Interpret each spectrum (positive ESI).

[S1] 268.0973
268.0962;999 <precursor>
222.0917;733 <C15H12NO+ (loss of CH2O2)>
194.0968;347 <C14H12N+ (loss of C2H2O3)>
180.0809;330 <C13H10N+ (loss of C3H4O3)>
107.0495;320 <C7H7O+>
120.0811;221 <C8H10N+>
144.0808;197 <C10H10N+>
209.0835;162 <C14H11NO+•>
131.0493;147 <C9H7O+>
162.0914;121
208.0968;102
158.0602;93 <C10H8NO+>
75.0270;84
166.0864;68
232.0685;57
121.0650;55 <C8H9O+>
250.0791;51
220.0687;51
Call: C16H14NO3+; most likely C16H13NO3 as [M+H]+. No structure assigned. Observed at 608 s.

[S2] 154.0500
154.0498;999 <precursor>
137.0233;938 <C7H5O3+ (loss of NH3)>
109.1015;435
108.0447;287 <C6H6NO+ (loss of CH2O2)>
109.0287;250 <C6H5O2+ (loss of CH3NO)>
81.0340;227 <C5H5O+ (loss of C2H3NO2)>
95.0860;213
80.0500;176 <C5H6N+ (loss of C2H2O3)>
126.0551;174 <C6H8NO2+ (loss of CO)>
137.0960;165
98.0604;160 <C5H8NO+ (loss of C2O2)>
86.0969;90
152.0342;88
136.0392;73 <C7H6NO2+ (loss of H2O)>
95.0496;68 <C6H7O+ (loss of CHNO2)>
81.0704;56
93.0703;53
84.0449;52 <C4H6NO+ (loss of C3H2O2)>
Call: Composition C7H8NO3+; not identified further. Observed at 609 s.

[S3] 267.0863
219.0652;999 <C12H11O4+ (loss of CH4O2)>
177.0546;952 <C10H9O3+ (loss of C3H6O3)>
231.0651;935 <C13H11O4+ (loss of 2 H2O)>
249.0756;804 <C13H13O5+ (loss of H2O)>
203.0702;772 <C12H11O3+ (loss of CH2O2 + H2O)>
207.0652;502 <C11H11O4+ (loss of C2H4O2)>
175.0754;500 <C11H11O2+ (loss of C2H4O4)>
149.0598;270 <C9H9O2+>
267.0855;245 <precursor>
163.0753;184 <C10H11O2+>
191.0701;177 <C11H11O3+ (loss of C2H4O3)>
205.0496;171 <C11H9O4+ (loss of C2H6O2)>
137.0597;165 <C8H9O2+>
122.0319;160
160.0519;135 <C10H8O2+•>
121.0286;130 <C7H5O2+>
94.0656;125
72.0814;122
Call: Composition C13H15O6+; not identified further. Observed at 617 s.

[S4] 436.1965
121.0286;999 <C7H5O2+>
153.1274;156 <C10H17O+>
135.1169;153 <C10H15+>
93.0704;131 <C7H9+>
107.0859;120 <C8H11+>
81.0705;117 <C6H9+>
137.0598;45 <C8H9O2+>
79.0549;42 <C6H7+>
71.0498;38
111.0444;36
266.0658;33
91.0548;30
105.0703;30
95.0496;30
95.0860;21
Call: Composition C22H30NO8+; not identified further. Class: Carboxylic acids and derivatives. Observed at 618 s.

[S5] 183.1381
109.1015;999 <C8H13+ (loss of C3H6O2)>
133.1013;512 <C10H13+ (loss of CH6O2)>
81.0705;405 <C6H9+>
127.0391;384
151.1118;278 <C10H15O+ (loss of CH4O)>
107.0859;259 <C8H11+ (loss of C3H8O2)>
123.1170;258 <C9H15+ (loss of C2H4O2)>
105.0702;244 <C8H9+ (loss of C3H10O2)>
111.0443;165 <C6H7O2+ (loss of C5H12)>
91.0547;154 <C7H7+ (loss of C4H12O2)>
95.0860;119 <C7H11+ (loss of C4H8O2)>
79.0548;102 <C6H7+>
83.0497;102 <C5H7O+>
93.0704;82 <C7H9+ (loss of C4H10O2)>
183.1380;80 <precursor>
123.0806;67 <C8H11O+ (loss of C3H8O)>
99.0445;63 <C5H7O2+ (loss of C6H12)>
95.0496;51 <C6H7O+ (loss of C5H12O)>
Call: C11H19O2+; most likely C11H18O2 as [M+H]+. No structure assigned. Observed at 619 s.

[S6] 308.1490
136.0758;999 <C8H10NO+>
105.0703;298 <C8H9+>
191.1067;222 <C12H15O2+>
163.1117;215 <C11H15O+>
119.0858;166 <C9H11+>
145.1013;144 <C11H13+>
179.0702;134 <C10H11O3+>
120.0811;134 <C8H10N+>
91.0548;130 <C7H7+>
196.0970;126 <C10H14NO3+>
248.1283;126 <C14H18NO3+ (loss of C2H4O2)>
137.0598;106 <C8H9O2+>
119.0494;104 <C8H7O+>
85.0654;68 <C5H9O+>
117.0703;61 <C9H9+>
86.0970;58 <C5H12N+>
95.0861;56 <C7H11+>
81.0705;56 <C6H9+>
Call: C16H22NO5+; most likely C16H21NO5 as [M+H]+. No structure assigned. Class: Carboxylic acids and derivatives. Observed at 620 s.

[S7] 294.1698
120.0809;999 <C8H10N+>
180.1018;197 <C10H14NO2+>
234.1487;114 <C14H20NO2+ (loss of C2H4O2)>
86.0969;64 <C5H12N+>
234.0843;55
121.0649;33
103.0546;29
Call: Composition C16H24NO4+; not identified further. Class: Carboxylic acids and derivatives. Observed at 621 s.

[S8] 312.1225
180.0807;999 <C13H10N+>
223.0990;478 <C15H13NO+•>
312.1230;416 <precursor>
222.0912;372 <C15H12NO+ (loss of C3H6O3)>
194.0964;148 <C14H12N+>
95.0496;137 <C6H7O+>
234.0912;115 <C16H12NO+ (loss of C2H6O3)>
209.0834;85
206.0965;79 <C15H12N+>
252.1018;77 <C16H14NO2+ (loss of C2H4O2)>
294.1122;63
151.0753;52 <C9H11O2+>
224.1068;48 <C15H14NO+ (loss of C3H4O3)>
220.0757;48 <C15H10NO+ (loss of C3H8O3)>
191.0728;43
202.0861;40 <C12H12NO2+>
167.0731;37
230.0806;30
Call: C18H18NO4+; most likely C18H17NO4 as [M+H]+. No structure assigned. Observed at 621 s.

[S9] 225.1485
109.0651;999 <C7H9O+>
95.0860;764 <C7H11+>
109.1014;389 <C8H13+>
81.0704;357 <C6H9+>
119.0857;277 <C9H11+>
121.1013;220 <C9H13+>
85.0653;206 <C5H9O+>
105.0702;185 <C8H9+>
133.1012;132 <C10H13+ (loss of C3H8O3)>
93.0703;131 <C7H9+>
161.1324;122 <C12H17+ (loss of CH2O2 + H2O)>
79.0548;117 <C6H7+>
123.0806;115 <C8H11O+>
137.0961;97 <C9H13O+ (loss of C4H8O2)>
107.0859;91 <C8H11+>
97.0652;83 <C6H9O+>
111.0807;81 <C7H11O+>
123.1169;81 <C9H15+>
Call: C13H21O3+; most likely C13H20O3 as [M+H]+. No structure assigned. Observed at 622 s.

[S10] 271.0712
271.0714;999 <precursor>
243.0765;955 <C13H11N2O3+ (loss of CO)>
229.0609;310 <C12H9N2O3+ (loss of C2H2O)>
195.0553;223 <C12H7N2O+ (loss of C2H4O3)>
185.0710;123 <C11H9N2O+ (loss of C3H2O3)>
169.0760;81 <C11H9N2+>
225.1235;79
130.0652;72 <C9H8N+>
105.0703;68
125.0235;58 <C6H5O3+>
181.1335;51
81.0705;49
167.0602;49 <C11H7N2+>
213.0659;48 <C12H9N2O2+ (loss of C2H2O2)>
109.1016;47
159.1169;46
95.0860;45
111.0557;43
Call: C14H11N2O4+; most likely C14H10N2O4 as [M+H]+. No structure assigned. Observed at 624 s.
Structure candidates for C14H10N2O4 [M+H]+, most likely first: O=C(O)c1cc2c([nH]c3ccccc32)c(C(=O)CO)n1 (in silico): 0.21; other: 0.79

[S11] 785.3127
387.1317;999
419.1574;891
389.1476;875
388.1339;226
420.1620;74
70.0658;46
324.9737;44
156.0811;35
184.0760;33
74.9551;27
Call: Unknown. Observed at 626 s.

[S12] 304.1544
258.1490;999 <C16H20NO2+ (loss of CH2O2)>
105.0703;919 <C8H9+>
91.0548;657 <C7H7+>
202.0866;441 <C12H12NO2+>
244.1342;366 <C15H18NO2+ (loss of C2H4O2)>
103.0545;351 <C8H7+>
111.0444;330 <C6H7O2+>
304.1567;311 <precursor>
272.0945;302
230.0805;275
120.0812;205 <C8H10N+>
276.0872;203
286.1441;198 <C17H20NO3+ (loss of H2O)>
95.0495;182 <C6H7O+>
130.0652;175 <C9H8N+>
202.0170;172
131.0494;172 <C9H7O+>
216.1018;172 <C13H14NO2+ (loss of C4H8O2)>
Call: C17H22NO4+; most likely C17H21NO4 as [M+H]+. No structure assigned. Observed at 627 s.

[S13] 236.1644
105.0703;999 <C8H9+>
120.0811;244 <C8H10N+>
86.0970;216 <C5H12N+>
146.0601;191
95.0497;68 <C6H7O+>
152.0706;57 <C8H10NO2+ (loss of C6H12)>
148.1119;57 <C10H14N+ (loss of C4H8O2)>
82.0658;54 <C5H8N+>
79.0549;43 <C6H7+>
176.1066;43 <C11H14NO+ (loss of C3H8O)>
110.0604;41 <C6H8NO+>
190.0498;37
103.0546;36
208.1366;36
190.0861;27
204.1021;24
166.0862;24
101.0602;22
Call: C14H22NO2+; most likely C14H21NO2 as [M+H]+. No structure assigned. Class: Carboxylic acids and derivatives. Observed at 628 s.

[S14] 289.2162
105.0702;999 <C8H9+>
81.0704;949 <C6H9+>
133.1012;811 <C10H13+>
289.2161;723 <precursor>
107.0859;689 <C8H11+>
93.0703;625 <C7H9+>
91.0547;541 <C7H7+>
119.0857;506 <C9H11+>
145.1011;472 <C11H13+>
147.1168;433 <C11H15+>
95.0860;378 <C7H11+>
109.1015;361 <C8H13+>
123.1170;299 <C9H15+>
257.1898;272 <C18H25O+ (loss of CH4O)>
79.0548;268 <C6H7+>
131.0856;267 <C10H11+>
159.1168;255 <C12H15+>
151.1116;202 <C10H15O+>
Call: Composition C19H29O2+; not identified further. Observed at 628 s.

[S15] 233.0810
95.0496;999 <C6H7O+>
93.0704;981 <C7H9+>
193.0496;903 <C10H9O4+ (loss of C3H4)>
121.1014;822
79.0548;790 <C6H7+>
105.0703;724 <C8H9+>
107.0859;708
91.0547;681 <C7H7+>
119.0858;551 <C9H11+>
191.0339;501 <C10H7O4+ (loss of C3H6)>
133.1013;492 <C10H13+ (loss of C3O4)>
81.0705;436 <C6H9+>
207.0652;430 <C11H11O4+ (loss of C2H2)>
161.1325;388
95.0860;385
135.0442;368 <C8H7O2+ (loss of C5H6O2)>
175.1481;294
131.0856;257 <C10H11+>
Call: Composition C13H13O4+; not identified further. Observed at 629 s.

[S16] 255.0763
227.0814;999 <C13H11N2O2+ (loss of CO)>
255.0762;808 <precursor>
181.0759;321 <C12H9N2+ (loss of C2H2O3)>
209.0707;59 <C13H9N2O+ (loss of CH2O2)>
154.0650;35
Call: C14H11N2O3+; most likely C14H10N2O3 as [M+H]+. No structure assigned. Observed at 630 s.
Structure candidates for C14H10N2O3 [M+H]+, most likely first: 9H-Pyrido(3,4-b)indole-3-carboxylic acid, 1-acetyl-, CC(=O)c1nc(C(=O)O)cc2c1[nH]c1ccccc12: 0.15; O=C(O)c1cc2c([nH]c3ccccc32)c(C=CO)n1 (in silico): 0.05; 5-methyl-4-oxo-1H-1,10-phenanthroline-2-carboxylic acid, Cc1cc2cccnc2c2[nH]c(C(=O)O)cc(=O)c12: 0.03; other: 0.77

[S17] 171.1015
83.0861;999 <C6H11+ (loss of C3H4O3)>
111.0807;264 <C7H11O+ (loss of C2H4O2)>
93.0704;175 <C7H9+ (loss of C2H6O3)>
97.0652;94 <C6H9O+ (loss of C3H6O2)>
95.0860;78 <C7H11+ (loss of C2H4O3)>
79.0549;68 <C6H7+ (loss of C3H8O3)>
121.0650;57 <C8H9O+ (loss of CH6O2)>
91.0547;52 <C7H7+ (loss of C2H8O3)>
125.0963;49 <C8H13O+ (loss of CH2O2)>
72.0815;42
95.0497;39
73.0847;32
139.0753;31
99.0445;31
83.0498;30
107.0859;30
71.0498;29
143.0856;29
Call: Composition C9H15O3+; not identified further. Observed at 631 s.

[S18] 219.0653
219.0653;999 <precursor>
201.0546;674 <C12H9O3+ (loss of H2O)>
159.0804;605
105.0703;340 <C8H9+>
159.1168;309
145.1012;299
91.0547;264 <C7H7+>
131.0857;261 <C10H11+ (loss of C2O4)>
201.1638;258
173.0598;256 <C11H9O2+ (loss of CH2O2)>
191.0701;243 <C11H11O3+ (loss of CO)>
135.0441;236 <C8H7O2+ (loss of C4H4O2)>
163.1117;225
163.0753;219 <C10H11O2+ (loss of C2O2)>
95.0860;212
93.0704;199
107.0859;198
117.0701;190 <C9H9+>
Call: The ion is best explained as C12H11O4+. Observed at 633 s.

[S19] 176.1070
134.0965;999 <C9H12N+ (loss of C2H2O)>
132.0808;518 <C9H10N+ (loss of C2H4O)>
160.0755;338 <C10H10NO+ (loss of CH4)>
117.0702;142 <C9H9+ (loss of C2H5NO)>
122.0603;129 <C7H8NO+ (loss of C4H6)>
91.0547;120 <C7H7+ (loss of C4H7NO)>
93.0703;104 <C7H9+ (loss of C4H5NO)>
105.0703;103 <C8H9+ (loss of C3H5NO)>
150.0640;101
117.0575;95
118.0655;85 <C8H8N+ (loss of C3H6O)>
119.0732;75
136.0756;73 <C8H10NO+ (loss of C3H4)>
133.0887;70
115.0545;68 <C9H7+ (loss of C2H7NO)>
150.0910;62 <C9H12NO+ (loss of C2H2)>
106.0292;54 <C6H4NO+ (loss of C5H10)>
94.0656;50 <C6H8N+ (loss of C5H6O)>
Call: Composition C11H14NO+; not identified further. Observed at 634 s.

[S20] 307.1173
233.0807;999 <C13H13O4+ (loss of C3H6O2)>
191.0338;358 <C10H7O4+>
205.0859;107 <C12H13O3+>
135.0441;106 <C8H7O2+>
275.0912;72 <C15H15O5+ (loss of CH4O)>
257.0806;63 <C15H13O4+ (loss of CH6O2)>
177.0909;62 <C11H13O2+>
249.0755;62 <C13H13O5+ (loss of C3H6O)>
215.0702;57 <C13H11O3+ (loss of C3H8O3)>
187.0753;52 <C12H11O2+>
163.0388;31
101.0601;24
190.0624;24
207.0651;23
Call: C16H19O6+; most likely C16H18O6 as [M+H]+. No structure assigned. Class: Isocoumarins and derivatives. Observed at 637 s.

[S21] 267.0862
121.0650;999 <C8H9O+>
93.0704;606 <C7H9+>
177.0546;368 <C10H9O3+ (loss of C3H6O3)>
219.0651;356 <C12H11O4+ (loss of CH4O2)>
231.0651;350 <C13H11O4+ (loss of 2 H2O)>
249.0757;307 <C13H13O5+ (loss of H2O)>
203.0702;287 <C12H11O3+ (loss of CH2O2 + H2O)>
193.1337;250
207.0659;229 <C11H11O4+ (loss of C2H4O2)>
105.0703;206 <C8H9+>
239.1391;196
175.0754;183 <C11H11O2+ (loss of C2H4O4)>
83.0497;172 <C5H7O+>
85.0290;145 <C4H5O2+>
125.0711;141
91.0547;139 <C7H7+>
81.0704;123 <C6H9+>
70.0658;114
Call: Formula only (level 4): ion C13H15O6+; adduct uncertain. Observed at 641 s.

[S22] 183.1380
97.1017;999 <C7H13+ (loss of C4H6O2)>
83.0862;451 <C6H11+>
125.0963;450 <C8H13O+ (loss of C3H6O)>
79.0549;412 <C6H7+>
107.0859;402 <C8H11+ (loss of C3H8O2)>
167.0856;253
81.0705;239 <C6H9+>
84.0450;173
93.0704;171 <C7H9+ (loss of C4H10O2)>
129.0701;107
144.0657;90
135.0806;87 <C9H11O+ (loss of C2H8O)>
91.0548;87 <C7H7+ (loss of C4H12O2)>
143.0857;77
83.0498;76 <C5H7O+>
86.0970;76
157.1010;58
117.0701;57 <C9H9+ (loss of C2H10O2)>
Call: Composition C11H19O2+; not identified further. Observed at 642 s.

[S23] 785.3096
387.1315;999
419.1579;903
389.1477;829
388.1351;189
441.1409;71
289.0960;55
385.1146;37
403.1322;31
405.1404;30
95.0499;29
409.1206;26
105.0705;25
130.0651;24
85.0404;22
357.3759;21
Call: No confident match or formula. Observed at 645 s.

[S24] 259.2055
105.0702;999 <C8H9+>
259.2055;788 <precursor>
91.0547;538 <C7H7+>
145.1012;478 <C11H13+>
241.1949;439 <C18H25+ (loss of H2O)>
83.0497;386 <C5H7O+>
161.1325;372 <C12H17+ (loss of C6H10O)>
143.0856;364 <C11H11+>
95.0496;334 <C6H7O+>
167.0704;328
119.0857;322 <C9H11+>
117.0701;316 <C9H9+>
129.0700;315 <C10H9+>
171.1167;310 <C13H15+ (loss of C5H12O)>
139.0390;304
131.0856;296 <C10H11+>
93.0703;263 <C7H9+>
147.1168;250 <C11H15+>
Call: Composition C18H27O+; not identified further. Observed at 646 s.

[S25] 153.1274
109.1015;999 <C8H13+ (loss of C2H4O)>
71.0498;881 <C4H7O+ (loss of C6H10)>
81.0341;819 <C5H5O+ (loss of C5H12)>
81.0705;787 <C6H9+ (loss of C4H8O)>
95.0860;529 <C7H11+ (loss of C3H6O)>
109.0287;366
99.0445;343
127.0391;327
91.0547;291 <C7H7+ (loss of C3H10O)>
111.0807;238 <C7H11O+ (loss of C3H6)>
72.9378;228
95.0496;211 <C6H7O+ (loss of C4H10)>
83.0861;195 <C6H11+ (loss of C4H6O)>
137.0234;191
113.9639;186
93.0703;176 <C7H9+ (loss of C3H8O)>
79.0549;166 <C6H7+ (loss of C4H10O)>
85.0654;147 <C5H9O+ (loss of C5H8)>
Call: Composition C10H17O+; not identified further. Observed at 647 s.
Structure candidates, most likely first: Perillyl alcohol, C=C(C)C1CC=C(CO)CC1 as [M+H]+: 0.05; 1,5-dimethyl-4-hexenyl acetate, CC(=O)OC(C)CCC=C(C)C as [M+H-H2O]+: 0.04; Fenchone, CC12CCC(C1)C(C)(C)C2=O as [M+H]+: 0.04; 2-Octenyl acetate, CCCCCC=CCOC(C)=O as [M+H-H2O]+: 0.03; other: 0.84

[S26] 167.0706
167.0711;999 <precursor>
107.0859;550
93.0704;524 <C7H9+ (loss of C2H2O3)>
149.1325;421
79.0548;415 <C6H7+ (loss of C3H4O3)>
81.0705;343 <C6H9+ (loss of C3H2O3)>
83.0861;314 <C6H11+ (loss of C3O3)>
121.1014;279
149.0234;267
107.0495;242 <C7H7O+ (loss of C2H4O2)>
121.0843;205
125.0599;191 <C7H9O2+ (loss of C2H2O)>
111.0807;181 <C7H11O+ (loss of C2O2)>
91.0548;165 <C7H7+ (loss of C2H4O3)>
121.0650;156 <C8H9O+ (loss of CH2O2)>
95.0496;152 <C6H7O+ (loss of C3H4O2)>
97.0653;151 <C6H9O+ (loss of C3H2O2)>
109.0481;139
Call: Composition C9H11O3+; not identified further. Observed at 649 s.

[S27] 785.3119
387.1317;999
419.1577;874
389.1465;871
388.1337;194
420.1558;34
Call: Unknown. Observed at 651 s.

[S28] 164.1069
120.0810;999 <C8H10N+ (loss of C2H4O)>
108.0448;582 <C6H6NO+ (loss of C4H8)>
80.0501;122 <C5H6N+ (loss of C5H8O)>
103.0546;89 <C8H7+ (loss of C2H7NO)>
138.0547;89
106.0655;48 <C7H8N+ (loss of C3H6O)>
79.0549;32
110.0605;28
93.0704;27
131.0494;27
134.0600;23
136.0757;21
Call: Composition C10H14NO+; not identified further. Observed at 651 s.

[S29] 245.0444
161.0597;999 <C10H9O2+ (loss of C3O3)>
245.0444;929 <precursor>
189.0546;292 <C11H9O3+ (loss of C2O2)>
118.0416;69
133.0648;57
217.0496;47 <C12H9O4+ (loss of CO)>
146.0362;46
Call: Composition C13H9O5+; not identified further. Observed at 652 s.

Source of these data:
Study organism: Streptomyces
Instrument: Q Exactive
Genotype: wild type
Extract: methanol
Study: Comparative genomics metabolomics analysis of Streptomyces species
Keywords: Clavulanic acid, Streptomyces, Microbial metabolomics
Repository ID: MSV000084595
